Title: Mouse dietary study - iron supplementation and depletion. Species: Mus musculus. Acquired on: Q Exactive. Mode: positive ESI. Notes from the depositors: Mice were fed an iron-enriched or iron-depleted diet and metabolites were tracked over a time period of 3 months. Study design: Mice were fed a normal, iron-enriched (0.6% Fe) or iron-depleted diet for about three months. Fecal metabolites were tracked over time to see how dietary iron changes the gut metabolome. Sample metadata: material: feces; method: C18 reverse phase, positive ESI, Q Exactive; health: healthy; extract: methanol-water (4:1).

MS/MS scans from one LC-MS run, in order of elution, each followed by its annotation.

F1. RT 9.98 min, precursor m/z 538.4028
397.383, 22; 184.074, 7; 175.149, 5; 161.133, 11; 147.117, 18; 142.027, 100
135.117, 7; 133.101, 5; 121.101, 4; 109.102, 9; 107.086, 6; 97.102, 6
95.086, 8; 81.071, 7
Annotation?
The ion is C31H57NO4P+.
Peak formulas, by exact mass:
397.383 = C29H49+
184.074 = C5H15NO4P+
175.149 = C13H19+
161.133 = C12H17+
147.117 = C11H15+
142.027 = C2H9NO4P+
135.117 = C10H15+
133.101 = C10H13+
121.101 = C9H13+
109.102 = C8H13+
107.086 = C8H11+
97.102 = C7H13+
95.086 = C7H11+
81.071 = C6H9+

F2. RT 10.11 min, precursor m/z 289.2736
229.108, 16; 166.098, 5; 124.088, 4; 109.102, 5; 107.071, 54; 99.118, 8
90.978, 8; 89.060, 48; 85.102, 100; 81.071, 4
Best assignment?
C17H37O3+; most likely C17H36O3 as [M+H]+. No structure assigned.
Chance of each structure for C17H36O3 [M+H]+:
2-(2-tridecoxyethoxy)ethanol, CCCCCCCCCCCCCOCCOCCO, p=0.39
2-[2-(11-methyldodecoxy)ethoxy]ethanol, CC(C)CCCCCCCCCCOCCOCCO, p=0.04
CCC(C)CCCCCCCCCOCCOCCO (in silico), p=0.03
none of these, p=0.54
Peak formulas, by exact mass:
109.102 = C8H13+
107.071 = C4H11O3+
99.118 = C7H15+
85.102 = C6H13+
81.071 = C6H9+

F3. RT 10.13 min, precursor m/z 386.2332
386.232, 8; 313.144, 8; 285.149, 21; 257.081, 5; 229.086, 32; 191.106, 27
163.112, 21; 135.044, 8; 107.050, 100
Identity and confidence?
The ion is C23H32NO4+.
Peak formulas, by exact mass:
386.232 = precursor
313.144 = C19H21O4+ (loss of C4H11N)
285.149 = C18H21O3+
257.081 = C15H13O4+
229.086 = C14H13O3+
191.106 = C12H15O2+
163.112 = C11H15O+
135.044 = C8H7O2+
107.050 = C7H7O+

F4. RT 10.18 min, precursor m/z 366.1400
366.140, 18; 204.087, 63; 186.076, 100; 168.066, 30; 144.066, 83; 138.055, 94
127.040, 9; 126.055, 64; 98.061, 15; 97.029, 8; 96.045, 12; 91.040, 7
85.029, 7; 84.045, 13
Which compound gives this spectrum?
The ion is C14H24NO10+.
Peak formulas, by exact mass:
366.140 = precursor
204.087 = C8H14NO5+
186.076 = C8H12NO4+
168.066 = C8H10NO3+
144.066 = C6H10NO3+
138.055 = C7H8NO2+
127.040 = C6H7O3+
126.055 = C6H8NO2+
98.061 = C5H8NO+
97.029 = C5H5O2+
96.045 = C5H6NO+
91.040 = C3H7O3+
85.029 = C4H5O2+
84.045 = C4H6NO+

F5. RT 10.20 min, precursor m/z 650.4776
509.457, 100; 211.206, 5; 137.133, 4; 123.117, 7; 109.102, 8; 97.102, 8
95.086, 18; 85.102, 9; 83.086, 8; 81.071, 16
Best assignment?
[M+H]+ of PE 29:0, C34H68NO8P (rule-based lipid annotation).
Peak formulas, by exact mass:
509.457 = C32H61O4+
211.206 = C14H27O+
137.133 = C10H17+
123.117 = C9H15+
109.102 = C8H13+
97.102 = C7H13+
95.086 = C7H11+
85.102 = C6H13+
83.086 = C6H11+
81.071 = C6H9+

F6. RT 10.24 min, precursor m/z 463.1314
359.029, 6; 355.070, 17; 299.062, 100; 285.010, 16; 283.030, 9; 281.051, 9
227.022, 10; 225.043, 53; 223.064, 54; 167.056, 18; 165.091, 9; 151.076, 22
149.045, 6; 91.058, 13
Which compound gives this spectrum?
The ion is C23H22F3N2O3S+.
Peak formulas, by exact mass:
165.091 = C10H13O2+
151.076 = C9H11O2+
91.058 = C4H11S+

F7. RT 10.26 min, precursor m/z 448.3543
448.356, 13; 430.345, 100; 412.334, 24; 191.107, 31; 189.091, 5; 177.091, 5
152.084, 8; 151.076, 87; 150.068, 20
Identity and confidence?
Level 4: C26H45N3O3 | [M+H]+.
Peak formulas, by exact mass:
448.356 = precursor
430.345 = C26H44N3O2+ (loss of H2O)
412.334 = C26H42N3O+ (loss of 2 H2O)
191.107 = C12H15O2+
189.091 = C12H13O2+
177.091 = C11H13O2+
151.076 = C9H11O2+
150.068 = C9H10O2+•

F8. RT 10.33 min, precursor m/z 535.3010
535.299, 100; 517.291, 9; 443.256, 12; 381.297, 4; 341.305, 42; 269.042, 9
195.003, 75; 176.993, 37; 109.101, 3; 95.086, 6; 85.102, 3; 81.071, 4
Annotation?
[M+Na]+ of LPG 18:0, C24H49O9P.
Peak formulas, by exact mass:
535.299 = precursor
517.291 = C24H47NaO8P+ (loss of H2O)
381.297 = C21H42NaO4+
341.305 = C21H41O3+
195.003 = C3H9NaO6P+
176.993 = C3H7NaO5P+
109.101 = C8H13+
95.086 = C7H11+
85.102 = C6H13+
81.071 = C6H9+

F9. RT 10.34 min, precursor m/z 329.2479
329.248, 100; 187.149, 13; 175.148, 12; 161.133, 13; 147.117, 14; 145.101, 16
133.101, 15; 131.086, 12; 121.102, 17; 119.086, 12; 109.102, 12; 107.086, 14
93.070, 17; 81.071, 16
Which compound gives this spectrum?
The ion is C22H33O2+.
Peak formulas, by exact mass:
329.248 = precursor
187.149 = C14H19+
175.148 = C13H19+
161.133 = C12H17+
147.117 = C11H15+
145.101 = C11H13+
133.101 = C10H13+
131.086 = C10H11+
121.102 = C9H13+
119.086 = C9H11+
109.102 = C8H13+
107.086 = C8H11+
93.070 = C7H9+
81.071 = C6H9+

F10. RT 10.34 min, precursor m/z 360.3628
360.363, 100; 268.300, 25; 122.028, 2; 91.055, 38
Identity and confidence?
Cetalkonium, CCCCCCCCCCCCCCCC[N+](C)(C)Cc1ccccc1 or a close isomer (C25H46N, [M]+).
Chance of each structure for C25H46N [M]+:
Cetalkonium, CCCCCCCCCCCCCCCC[N+](C)(C)Cc1ccccc1, p=0.97
none of these, p=0.03
Peak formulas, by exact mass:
360.363 = precursor
268.300 = C18H38N+ (loss of C7H8)
91.055 = C7H7+

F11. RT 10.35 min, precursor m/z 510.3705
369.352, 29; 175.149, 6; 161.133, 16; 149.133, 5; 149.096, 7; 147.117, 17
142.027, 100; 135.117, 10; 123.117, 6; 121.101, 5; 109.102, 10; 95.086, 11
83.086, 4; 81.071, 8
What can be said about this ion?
C29H52NO4P, [M+H]+, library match (level 2). SMILES CC(C)CCCC(C)C1CCC2C3CC=C4CC(OP(=O)(O)OCCN)CCC4(C)C3CCC12C.
Peak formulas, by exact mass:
369.352 = C27H45+ from *C1CCC2(C)C(=CCC3C2CCC2(C)C(C(C)CCCC(C)C)CCC32)C1
175.149 = C13H19+
161.133 = C12H17+
149.133 = C11H17+
147.117 = C11H15+
142.027 = C2H9NO4P+
135.117 = C10H15+
123.117 = C9H15+
121.101 = C9H13+
109.102 = C8H13+
95.086 = C7H11+
83.086 = C6H11+
81.071 = C6H9+

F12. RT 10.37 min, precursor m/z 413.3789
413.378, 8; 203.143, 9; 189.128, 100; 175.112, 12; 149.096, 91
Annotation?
The ion is C29H49O+.
Peak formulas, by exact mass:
413.378 = precursor
203.143 = C14H19O+
189.128 = C13H17O+
175.112 = C12H15O+
149.096 = C10H13O+

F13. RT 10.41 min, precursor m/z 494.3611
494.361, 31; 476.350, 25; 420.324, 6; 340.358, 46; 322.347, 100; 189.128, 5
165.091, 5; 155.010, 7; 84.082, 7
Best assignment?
Tentative: LPE O-20:1 (C25H52NO6P, [M+H]+).
Peak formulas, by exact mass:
494.361 = precursor
340.358 = C22H46NO+
322.347 = C22H44N+
155.010 = C3H8O5P+
84.082 = C5H10N+

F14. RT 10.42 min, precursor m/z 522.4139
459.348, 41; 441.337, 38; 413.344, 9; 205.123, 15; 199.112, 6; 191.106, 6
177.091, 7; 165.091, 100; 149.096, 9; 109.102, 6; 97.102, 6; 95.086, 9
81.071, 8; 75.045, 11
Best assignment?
C31H56NO5+; most likely C31H52O5 as [M+NH4]+. No structure assigned.
Peak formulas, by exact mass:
459.348 = C29H47O4+ (loss of C2H9NO)
441.337 = C29H45O3+ (loss of C2H11NO2)
413.344 = C28H45O2+
205.123 = C13H17O2+
199.112 = C14H15O+
191.106 = C12H15O2+
177.091 = C11H13O2+
165.091 = C10H13O2+
149.096 = C10H13O+
109.102 = C8H13+
97.102 = C7H13+
95.086 = C7H11+
81.071 = C6H9+
75.045 = C3H7O2+

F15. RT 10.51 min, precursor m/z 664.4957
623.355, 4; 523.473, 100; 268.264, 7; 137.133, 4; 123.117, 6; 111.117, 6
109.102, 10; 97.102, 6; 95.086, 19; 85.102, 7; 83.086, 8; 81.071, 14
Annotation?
Level 3: PE 30:0 | C35H70NO8P | [M+H]+.
Peak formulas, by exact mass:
523.473 = C33H63O4+
268.264 = C17H34NO+
137.133 = C10H17+
123.117 = C9H15+
111.117 = C8H15+
109.102 = C8H13+
97.102 = C7H13+
95.086 = C7H11+
85.102 = C6H13+
83.086 = C6H11+
81.071 = C6H9+

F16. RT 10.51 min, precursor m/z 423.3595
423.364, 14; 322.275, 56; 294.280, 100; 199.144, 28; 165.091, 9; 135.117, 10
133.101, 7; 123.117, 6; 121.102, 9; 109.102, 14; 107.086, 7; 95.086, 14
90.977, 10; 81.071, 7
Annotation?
Best ion formula, uncertain: C25H47N2O3+.
Peak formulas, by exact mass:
423.364 = precursor
322.275 = C20H36NO2+
294.280 = C19H36NO+
199.144 = C10H19N2O2+
165.091 = C10H13O2+
135.117 = C10H15+
133.101 = C10H13+
123.117 = C9H15+
121.102 = C9H13+
109.102 = C8H13+
107.086 = C8H11+
95.086 = C7H11+
81.071 = C6H9+

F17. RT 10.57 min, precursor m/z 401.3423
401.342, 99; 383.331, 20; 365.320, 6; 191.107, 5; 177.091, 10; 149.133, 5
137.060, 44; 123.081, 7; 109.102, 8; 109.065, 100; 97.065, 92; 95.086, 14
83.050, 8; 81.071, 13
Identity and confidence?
C27H45O2+; most likely C27H44O2 as [M+H]+. No structure assigned.
Chance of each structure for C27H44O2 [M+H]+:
CC(C)CC(O)CC(C)C1CCC2C3CCC4=CC(=O)CCC4(C)C3CCC12C, p=0.07
3-oxocholest-4-en-26-ol, CC(CO)CCCC(C)C1CCC2C3CCC4=CC(=O)CCC4(C)C3CCC12C, p=0.06
none of these, p=0.87
Peak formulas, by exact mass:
401.342 = precursor
383.331 = C27H43O+ (loss of H2O)
365.320 = C27H41+ (loss of 2 H2O)
191.107 = C12H15O2+
177.091 = C11H13O2+
149.133 = C11H17+
137.060 = C8H9O2+
123.081 = C8H11O+
109.102 = C8H13+
109.065 = C7H9O+
97.065 = C6H9O+
95.086 = C7H11+
83.050 = C5H7O+
81.071 = C6H9+

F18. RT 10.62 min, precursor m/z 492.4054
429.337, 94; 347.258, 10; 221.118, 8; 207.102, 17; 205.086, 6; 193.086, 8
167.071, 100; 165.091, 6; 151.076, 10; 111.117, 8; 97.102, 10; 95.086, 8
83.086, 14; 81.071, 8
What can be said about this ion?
Best ion formula, uncertain: C30H54NO4+.
Peak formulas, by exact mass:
429.337 = C28H45O3+ (loss of C2H9NO)
347.258 = C22H35O3+
221.118 = C13H17O3+
207.102 = C12H15O3+
205.086 = C12H13O3+
193.086 = C11H13O3+
167.071 = C9H11O3+
165.091 = C10H13O2+
151.076 = C9H11O2+
111.117 = C8H15+
97.102 = C7H13+
95.086 = C7H11+
83.086 = C6H11+
81.071 = C6H9+

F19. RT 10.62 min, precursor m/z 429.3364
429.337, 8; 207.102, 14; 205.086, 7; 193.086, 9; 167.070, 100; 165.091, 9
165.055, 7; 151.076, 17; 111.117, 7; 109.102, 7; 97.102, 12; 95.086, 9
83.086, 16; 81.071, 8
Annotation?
The ion is C28H45O3+.
Peak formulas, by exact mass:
429.337 = precursor
207.102 = C12H15O3+
205.086 = C12H13O3+
193.086 = C11H13O3+
167.070 = C9H11O3+
165.091 = C10H13O2+
165.055 = C9H9O3+
151.076 = C9H11O2+
111.117 = C8H15+
109.102 = C8H13+
97.102 = C7H13+
95.086 = C7H11+
83.086 = C6H11+
81.071 = C6H9+

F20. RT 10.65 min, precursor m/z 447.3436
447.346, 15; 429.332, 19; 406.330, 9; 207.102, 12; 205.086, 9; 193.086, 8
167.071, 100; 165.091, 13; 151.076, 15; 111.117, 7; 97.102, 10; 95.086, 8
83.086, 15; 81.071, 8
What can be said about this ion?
Precursor ion composition C23H47N2O6+; no structure assigned.
Peak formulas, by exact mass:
447.346 = precursor
429.332 = C23H45N2O5+ (loss of H2O)
207.102 = C12H15O3+
205.086 = C12H13O3+
193.086 = C11H13O3+
167.071 = C9H11O3+
165.091 = C10H13O2+
151.076 = C9H11O2+
111.117 = C8H15+
97.102 = C7H13+
95.086 = C7H11+
83.086 = C6H11+
81.071 = C6H9+
